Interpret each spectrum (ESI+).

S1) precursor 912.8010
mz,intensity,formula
149.1358,1,
261.2245,1,
262.2526,4,C18H32N+
263.2386,1,
264.2691,1,
339.2909,1,
563.4997,2,
587.5008,2,
589.5179,3,C38H69O4+
599.5027,20,C39H67O4+
599.5502,1,
601.5181,7,C39H69O4+
603.5436,1,
612.6104,5,C42H78NO+
613.5206,8,C40H69O4+
614.6212,2,
615.5335,49,C40H71O4+
617.5425,1,
617.5665,1,
625.5219,2,
627.5245,1,
627.5446,1,
639.5272,1,
641.5472,1,
653.5281,1,
653.5508,2,
877.7714,2,
894.8597,36,
895.7764,18,C58H103O6+ (loss of NH3)
909.9152,1,
912.7992,100,C58H106NO6+ precursor
Call: Lipid: TG 55:5 (C58H102O6, [M+NH4]+). It comes off at 10.4 min.

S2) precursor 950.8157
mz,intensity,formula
203.1791,1,
217.1943,1,
263.2379,1,
265.2542,1,
297.2589,1,C22H33+
315.2686,4,C22H35O+
337.2744,1,C21H37O3+
339.2888,2,C21H39O3+
371.2943,1,
575.5065,1,
577.4940,1,
599.5002,1,
601.5187,33,C39H69O4+
603.5325,2,C39H71O4+
627.5350,1,
629.5500,1,
651.5344,29,C43H71O4+
653.5498,23,C43H73O4+
669.5477,1,
677.5482,1,
915.7751,2,
933.7897,25,C61H105O6+ (loss of NH3)
947.8081,2,
950.8147,100,C61H108NO6+ precursor
Call: triacylglycerol; TG 58:7; C61H104O6; [M+NH4]+. It comes off at 10.4 min.

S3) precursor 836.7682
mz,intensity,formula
239.2376,1,
265.2534,2,
523.4692,2,
535.4726,4,C34H63O4+
537.4871,61,C34H65O4+
549.4855,11,
551.5027,13,C35H67O4+
563.5033,87,C36H67O4+
565.5162,6,
577.5185,64,C37H69O4+
591.5344,9,C38H71O4+
605.5511,1,
819.7410,1,
834.1074,1,
836.7699,100,C52H102NO6+ precursor
Call: Level 3: TG 49:1 | C52H98O6 | [M+NH4]+. It comes off at 10.5 min.

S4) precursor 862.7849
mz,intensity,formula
239.2376,2,
263.2384,3,
265.2539,3,
313.2741,1,
547.4711,2,
549.4861,3,
561.4874,16,C36H65O4+
563.5035,100,C36H67O4+
565.5189,63,C36H69O4+
575.5038,66,C37H67O4+
577.5190,33,C37H69O4+
589.5193,89,C38H69O4+
591.5336,9,C38H71O4+
603.5345,58,C39H71O4+
617.5496,3,
845.7573,5,C54H101O6+ (loss of NH3)
860.0426,3,
862.7849,75,C54H104NO6+ precursor
Call: [M+NH4]+ of TG 51:2, C54H100O6 (rule-based lipid annotation). It comes off at 10.5 min.

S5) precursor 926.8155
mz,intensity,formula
121.1030,2,
135.1187,2,
203.1807,3,
217.1964,2,
245.2274,2,
263.2382,4,C18H31O+
265.2538,5,C18H33O+
271.2432,3,
289.2540,6,C20H33O+
297.2590,5,C22H33+
313.2744,5,C19H37O3+
315.2695,13,C22H35O+
337.2749,3,
339.2906,10,C21H39O3+
345.2801,2,
367.3214,2,
371.2951,3,
553.4987,3,
575.5029,6,C37H67O4+
577.5183,64,C37H69O4+
578.5218,3,
579.5228,5,
599.5027,51,C39H67O4+
601.5182,52,C39H69O4+
603.5339,58,C39H71O4+
625.5197,17,C41H69O4+
627.5338,100,C41H71O4+
629.5491,85,C41H73O4+
631.5667,7,C41H75O4+
645.5439,2,
653.5494,61,C43H73O4+
655.5649,2,
891.7784,16,C59H103O5+ (loss of H2O + NH3)
909.7886,88,C59H105O6+ (loss of NH3)
923.8786,8,
926.8154,79,C59H108NO6+ precursor
Call: Lipid: TG 56:5 (C59H104O6, [M+NH4]+). It comes off at 10.5 min.

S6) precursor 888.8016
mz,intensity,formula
245.2255,1,
253.2534,1,
263.2368,3,
264.2689,1,
265.2524,2,
327.2900,2,
339.2901,1,
573.4880,1,
575.5022,20,C37H67O4+
577.5154,3,
587.5021,8,C38H67O4+
587.6570,1,
589.5184,91,C38H69O4+
591.5332,88,C38H71O4+
599.6135,1,
601.5180,84,C39H69O4+
603.5327,18,C39H71O4+
605.5443,1,
614.6199,2,
615.5338,22,C40H71O4+
617.5480,2,
629.5495,1,
853.7628,2,
870.8617,7,
871.7735,14,C56H103O6+ (loss of NH3)
885.9813,2,
888.7986,100,C56H106NO6+ precursor
Call: Lipid: TG 53:3 (C56H102O6, [M+NH4]+). It comes off at 10.5 min.

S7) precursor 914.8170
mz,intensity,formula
262.2513,1,
263.2376,2,
264.2686,1,
265.2529,1,
279.2686,1,
337.2740,1,
339.2893,1,
353.3058,1,
587.5017,1,
589.5149,5,
591.5323,3,
599.5022,11,C39H67O4+
601.5179,50,C39H69O4+
603.5344,5,C39H71O4+
612.6060,1,
613.5189,1,
614.6221,1,
615.5333,56,C40H71O4+
617.5491,59,C40H73O4+
619.5593,1,
627.5345,3,C41H71O4+
629.5498,2,
641.5499,1,
879.7789,2,
896.8758,9,
897.7877,16,C58H105O6+ (loss of NH3)
911.9119,1,
914.8154,100,C58H108NO6+ precursor
Call: triacylglycerol; TG 55:4; C58H104O6; [M+NH4]+. Sum composition; the individual chains are not resolved. It comes off at 10.5 min.

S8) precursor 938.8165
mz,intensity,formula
263.2464,1,
265.2505,1,
295.2412,1,
313.2592,1,
327.2955,1,
337.2722,1,
339.2913,1,C21H39O3+
577.5164,1,
589.5192,1,
590.5237,1,
591.5349,24,C38H71O4+
593.5613,1,
601.5211,5,C39H69O4+
603.5350,1,C39H71O4+
605.5482,1,
615.5328,7,C40H71O4+
617.5474,15,
623.5030,1,
625.5147,1,
627.5398,1,
637.5164,1,
639.5356,8,C42H71O4+
641.5511,2,C42H73O4+
651.5359,6,C43H71O4+
655.5446,1,
665.5628,1,
856.7332,1,
856.7686,1,
897.7847,1,
903.7709,1,
920.7947,1,
921.7896,7,C60H105O6+ (loss of NH3)
935.8494,1,
938.8136,100,C60H108NO6+ precursor
Call: Level 3: TG 57:6 | C60H104O6 | [M+NH4]+. Only the total of carbons and double bonds is known. It comes off at 10.5 min.

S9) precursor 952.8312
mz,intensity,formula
135.1171,1,
203.1798,1,
217.1952,1,
265.2530,2,
297.2582,3,C22H33+
315.2688,7,C22H35O+
339.2899,6,C21H39O3+
371.2946,2,
575.5016,1,
577.5138,1,
579.5106,1,
601.5162,6,
603.5333,60,C39H71O4+
605.5453,1,
625.5178,1,
627.5334,1,
629.5496,2,
651.5330,9,C43H71O4+
653.5484,73,C43H73O4+
655.5635,12,C43H75O4+
671.5609,1,
679.5646,3,
917.7897,4,
935.8034,43,C61H107O6+ (loss of NH3)
949.8044,2,
952.8297,100,C61H110NO6+ precursor
Call: Lipid: TG 58:6 (C61H106O6, [M+NH4]+). It comes off at 10.5 min.

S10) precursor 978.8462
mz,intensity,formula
315.2732,1,
323.2788,1,
337.2746,1,
339.2920,1,C21H39O3+
341.2862,1,C24H37O+
371.2961,1,
601.5176,3,C39H69O4+
603.5350,6,C39H71O4+
605.5511,1,C39H73O4+
627.5352,1,C41H71O4+
629.5490,14,C41H73O4+
631.5673,1,
651.5337,8,C43H71O4+
653.5508,4,C43H73O4+
655.5607,1,
679.5645,12,C45H75O4+
681.5826,7,C45H77O4+
705.5807,1,C47H77O4+
943.7938,1,
943.8282,1,
957.7943,2,
961.8204,17,C63H109O6+ (loss of NH3)
975.7513,1,
975.8390,1,
978.8477,100,C63H112NO6+ precursor
Call: Level 3: TG 60:7 | C63H108O6 | [M+NH4]+. It comes off at 10.6 min.

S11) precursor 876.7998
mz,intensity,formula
95.0880,1,
121.1030,1,
123.1186,1,
135.1181,2,
239.2378,4,
245.2268,1,
247.2430,2,
263.2380,4,
265.2536,7,C18H33O+
267.2689,1,
313.2745,3,
339.2900,3,
341.3060,1,
551.5032,1,
575.5018,56,C37H67O4+
577.5171,100,C37H69O4+
578.3338,1,
578.5402,17,
578.7536,5,
578.8969,4,
578.9196,2,
579.1060,4,
579.2867,2,
579.5302,40,
601.6245,3,
603.5327,95,C39H71O4+
604.5773,10,
604.7866,1,
604.9436,2,
605.1607,1,
605.5455,10,
631.5649,1,
841.7615,2,
859.7735,13,C55H103O6+ (loss of NH3)
874.0239,5,
876.7990,44,C55H106NO6+ precursor
Call: [M+NH4]+ of TG 52:2, C55H102O6 (rule-based lipid annotation). It comes off at 10.6 min.

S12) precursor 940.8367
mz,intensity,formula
191.1802,1,
217.1954,1,
297.2614,1,
313.2701,1,
315.2692,3,C22H35O+
339.2886,1,
371.2947,1,
589.5287,1,
589.6885,1,
591.5355,19,C38H71O4+
593.5561,1,
595.5503,1,C41H71O2+
599.5076,2,C39H67O4+
603.5336,1,C39H71O4+
603.5577,1,
605.5539,1,
615.5425,1,
617.5472,3,
619.5673,1,C40H75O4+
625.5175,2,C41H69O4+
627.5345,3,C41H71O4+
629.5563,1,
639.5361,2,C42H71O4+
639.5587,1,
641.5494,14,C42H73O4+
643.5652,6,C42H75O4+
653.5502,15,C43H73O4+
655.5600,1,
657.5552,1,
667.5703,2,C44H75O4+
905.7961,2,C60H105O5+ (loss of H2O + NH3)
922.8680,1,
922.8992,3,
923.8046,13,C60H107O6+ (loss of NH3)
937.8641,1,
940.8333,100,C60H110NO6+ precursor
Call: [M+NH4]+ of TG 57:5, C60H106O6 (rule-based lipid annotation). It comes off at 10.6 min.

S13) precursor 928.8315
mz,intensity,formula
121.1023,1,
123.1178,1,
135.1178,1,
245.2270,2,
247.2424,1,
263.2376,6,C18H31O+
265.2532,4,
289.2531,1,
291.2689,1,
293.2843,3,
319.2637,2,
337.2747,2,
339.2898,4,C21H39O3+
367.3212,3,
573.4925,1,
575.5027,3,
577.5181,4,C37H69O4+
580.5378,2,
581.5387,2,
599.5027,26,C39H67O4+
601.5176,77,C39H69O4+
603.5328,45,C39H71O4+
605.5488,12,C39H73O4+
627.5347,29,C41H71O4+
629.5495,100,C41H73O4+
630.6140,1,
631.5648,79,C41H75O4+
633.5825,3,
655.5645,8,C43H75O4+
657.5803,1,
893.7948,8,C59H105O5+ (loss of H2O + NH3)
911.8048,51,C59H107O6+ (loss of NH3)
925.8887,6,
928.8314,60,C59H110NO6+ precursor
Call: Level 3: TG 56:4 | C59H106O6 | [M+NH4]+. It comes off at 10.7 min.

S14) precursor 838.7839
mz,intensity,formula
239.2366,1,
523.4724,3,
537.4881,27,C34H65O4+
551.5032,44,C35H67O4+
565.5189,98,C36H69O4+
579.5334,23,C37H71O4+
593.5506,6,C38H73O4+
836.1242,1,
838.7850,100,C52H104NO6+ precursor
Call: triacylglycerol; TG 49:0; C52H100O6; [M+NH4]+. It comes off at 10.7 min.

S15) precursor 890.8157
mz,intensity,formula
135.1174,1,
247.2420,1,
253.2527,1,
263.2374,2,
265.2527,5,C18H33O+
327.2900,2,
339.2897,2,
563.5024,4,
575.5026,19,C37H67O4+
577.5178,36,C37H69O4+
589.5178,38,C38H69O4+
591.5327,100,C38H71O4+
592.5698,6,C38H74NO3+
592.7750,1,
592.9298,1,
593.5469,34,
601.6226,2,
603.5330,83,C39H71O4+
605.5475,16,
617.5487,46,C40H73O4+
619.5643,3,
631.5645,4,
855.7778,1,
873.7891,9,C56H105O6+ (loss of NH3)
887.9920,4,
890.8147,45,C56H108NO6+ precursor
Call: [M+NH4]+ of TG 53:2, C56H104O6 (rule-based lipid annotation). It comes off at 10.7 min.

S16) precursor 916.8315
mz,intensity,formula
263.2372,3,
265.2529,3,
279.2685,1,
339.2896,2,
355.3205,1,
575.5027,2,
589.5181,11,C38H69O4+
591.5333,5,C38H71O4+
601.5178,52,C39H69O4+
603.5328,63,C39H71O4+
605.5486,2,
615.5339,15,C40H71O4+
617.5486,100,C40H73O4+
619.5640,56,C40H75O4+
629.5491,12,C41H73O4+
631.5637,4,C41H75O4+
643.5643,3,
881.7949,3,
899.8044,16,C58H107O6+ (loss of NH3)
913.9172,4,
916.8301,58,C58H110NO6+ precursor
Call: [M+NH4]+ of TG 55:3, C58H106O6 (rule-based lipid annotation). It comes off at 10.7 min.

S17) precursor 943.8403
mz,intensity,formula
59.0637,1,
263.2355,1,
265.2507,1,
589.5175,2,
590.5276,1,
591.5275,1,
599.5037,1,
600.5046,3,
601.5175,7,
602.5214,6,
603.5309,4,C34H71N2O6+
604.5357,1,
615.5336,5,
616.5362,7,
617.5468,9,C35H73N2O6+
618.5536,6,
619.5630,4,C35H75N2O6+
620.5671,1,
621.5722,1,
627.5353,2,
628.5387,3,
629.5503,6,
630.5504,12,C40H72NO4+
631.5687,1,C41H75O4+
632.5649,1,
643.5638,5,
644.5673,13,
645.5803,8,
646.5847,17,
656.5681,1,
658.5836,1,
899.8156,1,
908.8083,1,C59H106NO5+ (loss of H2O + NH3)
926.8236,10,C59H108NO6+ (loss of NH3)
940.8398,1,
943.8486,100,C59H111N2O6+ precursor
Call: Composition C59H111N2O6+; not identified further. Another ion of the same compound would help confirm this. (p = 0.93). It comes off at 10.7 min.

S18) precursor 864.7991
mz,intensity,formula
239.2386,1,
253.2559,1,
265.2527,2,
549.4830,2,
551.5032,10,C35H67O4+
563.5038,13,C36H67O4+
563.7413,1,
564.5054,2,
565.5165,41,
566.5425,1,
567.5267,1,
567.5847,1,
577.5179,33,C37H69O4+
578.5222,1,
579.5367,5,C37H71O4+
580.5307,1,
581.5381,1,
589.6871,1,
590.5323,1,
591.5343,51,C38H71O4+
593.5505,2,
605.5485,9,C39H73O4+
607.5691,1,
619.5638,1,
847.7889,1,
864.8003,100,C54H106NO6+ precursor
Call: Lipid: TG 51:1 (C54H102O6, [M+NH4]+). It comes off at 10.7 min.

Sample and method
Species: Rattus norvegicus
Study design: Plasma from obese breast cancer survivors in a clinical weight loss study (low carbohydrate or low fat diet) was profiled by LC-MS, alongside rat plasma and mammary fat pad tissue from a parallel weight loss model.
This injection: material: mammary gland fat pad; method: QTOF positive mode
Study: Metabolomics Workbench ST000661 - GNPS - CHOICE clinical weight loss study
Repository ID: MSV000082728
